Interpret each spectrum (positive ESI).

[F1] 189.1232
# over 15%
143.1175 [C7H15N2O+ (loss of CH2O2)] 132.1018 [C6H14NO2+ (loss of C2H3NO)] 86.0961 [C5H12N+] 189.1217 [precursor]
# up to 15%
133.1054 144.1232 171.1131 [C8H15N2O2+ (loss of H2O)] 75.0555 [C2H7N2O+] 132.0643
Annotation?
C8H17N2O3+; most likely C8H16N2O3 as [M+H]+. No structure assigned. RT 35 s.
Chance of each structure for C8H16N2O3 [M+H]+: Gly-Ile, CCC(C)C(NC(=O)CN)C(=O)O 0.17; none of these 0.83

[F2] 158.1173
# over 15%
112.1125 [C7H14N+ (loss of CH2O2)] 158.1160 [precursor] 95.0838
# up to 15%
100.0769 140.0704 77.0770 117.9227 98.9754 152.9972 80.0505 143.0253 123.0443 116.9821 142.1190 128.9743 113.0350 156.0665
Identity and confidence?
Ion formula C8H16NO2+; adduct and structure open. RT 37 s.

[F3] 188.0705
# over 15%
188.0711 [precursor] 146.0593 [C9H8NO+ (loss of C2H2O)] 142.0324 143.0733 [C10H9N+•] 115.0554 118.0646 [C8H8N+ (loss of C3H2O2)] 170.0602 [C11H8NO+ (loss of H2O)] 144.0752
# up to 15%
119.0689 169.0994 142.0662 114.0343 126.0904 170.0371 116.0605 144.0258 91.0520 116.0312
What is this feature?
Ion formula C11H10NO2+; adduct and structure open. RT 54 s.

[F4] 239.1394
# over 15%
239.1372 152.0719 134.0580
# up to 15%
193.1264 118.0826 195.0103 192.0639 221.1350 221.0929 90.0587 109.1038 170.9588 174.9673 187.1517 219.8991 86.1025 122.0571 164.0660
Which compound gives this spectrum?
Unknown. RT 93 s.

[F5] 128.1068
# over 15%
86.0973 [C5H12N+ (loss of C2H2O)] 128.1067 [precursor]
# up to 15%
109.0164
What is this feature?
Ion formula C7H14NO+; adduct and structure open. May be an in-source fragment. RT 135 s.

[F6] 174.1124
# over 15%
86.0963 [C5H12N+ (loss of C3H4O3)] 132.1016 [C6H14NO2+ (loss of C2H2O)] 128.1067 [C7H14NO+ (loss of CH2O2)]
# up to 15%
156.1019 [C8H14NO2+ (loss of H2O)] 174.1135 [precursor] 87.0989 134.0619 129.1098 133.1074
Which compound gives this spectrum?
Neutral formula C8H15NO3 ([M+H]+); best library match N-acetyl-l-leucine, SMILES CC(=O)NC(CC(C)C)C(=O)O. Regioisomers cannot be ruled out by MS2. RT 141 s.

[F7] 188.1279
# over 15%
118.0861 [C5H12NO2+ (loss of C4H6O)] 188.1277 [precursor] 142.1220 [C8H16NO+ (loss of CH2O2)]
# up to 15%
119.0888 170.1190
Best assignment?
C9H18NO3+; most likely C9H17NO3 as [M+H]+. No structure assigned. RT 150 s.

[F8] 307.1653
# over 15%
164.0704 [C9H10NO2+] 136.0757 [C8H10NO+] 138.0907 [C8H12NO+] 182.0809 [C9H12NO3+]
# up to 15%
126.0905 [C7H12NO+] 124.0752 [C7H10NO+] 165.0745 152.0710 [C8H10NO2+] 289.1526 170.0855 283.1415 126.0647 287.1202 167.0732 105.0033 187.1314 137.0701 [C7H9N2O+] 150.0963
What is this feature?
Ion formula C16H23N2O4+; adduct and structure open. RT 155 s.

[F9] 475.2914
# over 15%
229.1540 [C11H21N2O3+] 120.0804 [C8H10N+]
# up to 15%
219.1494 [C13H19N2O+] 230.1582 247.1434 [C14H19N2O2+] 183.1488 [C10H19N2O+] 86.0971 [C5H12N+] 376.2201 384.1938 220.1505 231.1540
Annotation?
C25H39N4O5+; most likely C25H38N4O5 as [M+H]+. No structure assigned. RT 162 s.
Chance of each structure for C25H38N4O5 [M+H]+: CCC(C)C(NC(=O)C1CCCN1C(=O)C(Cc1ccccc1)NC(=O)C(N)C(C)C)C(=O)O (in silico) 0.12; CC(C)CC(NC(=O)C1CCCN1C(=O)C(Cc1ccccc1)NC(=O)C(N)C(C)C)C(=O)O (in silico) 0.05; none of these 0.83

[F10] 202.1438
# over 15%
86.0963 [C5H12N+] 132.1016 [C6H14NO2+ (loss of C4H6O)] 156.1389 [C9H18NO+ (loss of CH2O2)]
# up to 15%
202.1434 [precursor] 184.1353 133.1022
What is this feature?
C10H20NO3+; most likely C10H19NO3 as [M+H]+. No structure assigned. RT 164 s.
Chance of each structure for C10H19NO3 [M+H]+: 3-methyl-2-(2-methylpropanoylamino)pentanoic acid, CCC(C)C(NC(=O)C(C)C)C(=O)O 0.06; C4:0 N-Acyl Leucine, CCCC(=O)NC(CC(C)C)C(=O)O 0.04; none of these 0.90

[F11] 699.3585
# over 15%
361.1735 307.1634 362.1764 204.0649
# up to 15%
319.1618 182.0812 [C9H12NO3+] 136.0738 164.0689 611.3386 138.0920 180.1011 289.1538 287.1417 226.1162 247.1331 308.1681 148.0743 303.1727
Annotation?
Best formula C38H44F2N8O3 as [M+H]+; not identified further. RT 165 s.

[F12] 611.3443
# over 15%
593.3337 [C33H45N4O6+ (loss of H2O)] 468.2502 [C26H34N3O5+] 344.1737 [C19H24N2O4+•] 611.3447 [precursor] 343.1657 [C19H23N2O4+] 594.3375 285.1597 [C17H21N2O2+] 211.1228 [C14H15N2+] 469.2529 301.1547 [C17H21N2O3+] 345.1773
# up to 15%
329.1496 [C18H21N2O4+] 271.1448 [C16H19N2O2+] 591.3190 225.1384 [C15H17N2+] 269.1288 [C16H17N2O2+] 595.3416 466.2339 [C26H32N3O5+]
Annotation?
C33H47N4O7+; most likely C33H46N4O7 as [M+H]+. No structure assigned. Class: Tetrapyrroles and derivatives. RT 166 s.

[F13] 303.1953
# over 15%
257.1905 [C18H25O+ (loss of CH2O2)] 285.1852 [C19H25O2+ (loss of H2O)] 303.1956 [precursor] 239.1804 245.1529 [C16H21O2+ (loss of C3H6O)] 227.1433 [C16H19O+ (loss of C3H8O2)] 199.1479 [C15H19+] 258.1900 143.0864 [C11H11+]
# up to 15%
287.1368 256.2257 117.0689 [C9H9+] 240.1840 124.0785 301.1559 180.1015 135.1179 286.1900
What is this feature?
Ion formula C19H27O3+; adduct and structure open. RT 178 s.

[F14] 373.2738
# over 15%
355.2641 [C24H35O2+ (loss of H2O)] 373.2736 [precursor] 213.1631 [C16H21+] 356.2677 199.1497 159.1176 [C12H15+] 119.0861 [C9H11+] 81.0707 [C6H9+]
# up to 15%
231.1772 107.0834 143.0844 185.1373 183.1138 131.0867 157.0964 147.1157 135.1172 [C10H15+] 123.1141
What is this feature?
Ion formula C24H37O3+; adduct and structure open. RT 179 s.

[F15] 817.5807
# over 15%
373.2735 [C24H37O3+] 355.2640 [C24H35O2+] 374.2769 180.0997
# up to 15%
235.1670 145.0973 345.1702 [C20H25O5+] 375.1825 206.0813 387.2103 [C30H27+] 490.1923 183.1188 161.1299 176.1002 223.1748 391.2777 211.1492 288.1413
Best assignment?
Ion formula C48H81O10+; adduct and structure open. RT 188 s.

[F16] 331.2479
# over 15%
277.2166 [C18H29O2+ (loss of 3 H2O)] 295.2262 [C18H31O3+ (loss of 2 H2O)]
# up to 15%
278.2227 296.2347 135.1165 [C10H15+] 313.2358
What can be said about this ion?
C18H35O5+; most likely C18H34O5 as [M+H]+. No structure assigned. RT 213 s.

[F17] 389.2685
# over 15%
371.2581 [C24H35O3+ (loss of H2O)] 325.2524 [C23H33O+ (loss of CH2O2 + H2O)] 353.2472 [C24H33O2+ (loss of 2 H2O)] 372.2615 326.2565 147.1160 [C11H15+]
# up to 15%
355.2639 373.2722 145.1004 [C11H13+] 327.2666 335.2357 [C24H31O+ (loss of 3 H2O)] 354.2516 199.1472 [C15H19+] 307.2418 [C23H31+ (loss of CH6O4)] 213.1645 [C16H21+] 161.1324 [C12H17+] 197.1300 133.1010 [C10H13+]
Which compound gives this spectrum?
Ion formula C24H37O4+; adduct and structure open. RT 236 s.

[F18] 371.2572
# over 15%
325.2526 [C23H33O+ (loss of CH2O2)] 371.2565 [precursor] 353.2474 [C24H33O2+ (loss of H2O)] 147.1165 [C11H15+] 145.1012 [C11H13+] 119.0835 326.2539 133.0989 355.2639 199.1455 95.0869
# up to 15%
129.0671 307.2501 165.1314 131.0847 [C10H11+] 183.1182 107.0860 [C8H11+] 309.2618
Which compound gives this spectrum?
Ion formula C24H35O3+; adduct and structure open. RT 236 s.
Chance of each structure for C24H36O4 [M+H-H2O]+: 3,12-Diketocholanic acid, CC(CCC(=O)O)C1CCC2C3CCC4CC(=O)CCC4(C)C3CC(=O)C12C 0.42; none of these 0.58

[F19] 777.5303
# over 15%
371.2584 [C24H35O3+] 325.2514 [C23H33O+] 389.2683 [C24H37O4+] 353.2500 372.2628 147.1166 [C11H15+]
# up to 15%
326.2571 390.2730 335.2374 [C24H31O+] 199.1472 [C15H19+] 391.2787 307.2437 145.1008 [C11H13+] 373.2699 165.1270 [C11H17O+] 161.1316 [C12H17+] 355.2636 [C24H35O2+] 197.1332
Best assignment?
Ion formula C48H73O8+; adduct and structure open. RT 237 s.

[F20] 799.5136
# over 15%
411.2500 [C24H36NaO4+] 412.2565
# up to 15%
437.1911 413.2728 438.2015 414.2682 413.2131 [C19H34NaO8+] 354.2576 371.2539 334.2179 393.2681 407.2230 291.1318 318.2124 109.0256 163.1614 223.0887 267.0647
What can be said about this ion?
Ion formula C48H72NaO8+; adduct and structure open. RT 238 s.

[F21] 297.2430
# over 15%
279.2307 [C18H31O2+ (loss of H2O)] 99.0796 [C6H11O+] 280.2317 243.2137 277.2172 261.2219 [C18H29O+ (loss of 2 H2O)] 83.0844 95.0822 97.0638 [C6H9O+]
# up to 15%
179.1432 [C12H19O+] 177.1284 174.1377 97.1017 [C7H13+] 147.1186 93.0716 203.1289 278.2092 174.1207
Best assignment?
Ion formula C18H33O3+; adduct and structure open. RT 245 s.

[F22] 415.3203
# over 15%
397.3103 [C27H41O2+ (loss of H2O)] 415.3211 [precursor] 398.3133
# up to 15%
213.1633 [C16H21+] 239.1810 145.1002 [C11H13+] 287.2016 [C19H27O2+] 227.1792 [C17H23+] 241.1958 [C18H25+] 173.1308 119.0825 105.0705 253.1937 255.2087 107.0855 95.0861
Identity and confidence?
Ion formula C27H43O3+; adduct and structure open. RT 256 s.

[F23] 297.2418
# over 15%
279.2313 [C18H31O2+ (loss of H2O)] 99.0803 [C6H11O+] 280.2346 297.2420 [precursor] 181.1583 [C12H21O+]
# up to 15%
163.1470 261.2243 243.2125 165.1275 [C11H17O+] 277.2165 262.2240 95.0850 [C7H11+] 147.1185 163.1108 [C11H15O+] 111.0811 [C7H11O+] 251.2367 100.0831 295.2274
What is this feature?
C18H33O3+; most likely C18H32O3 as [M+H]+. No structure assigned. Class: Fatty Acyls. RT 316 s.
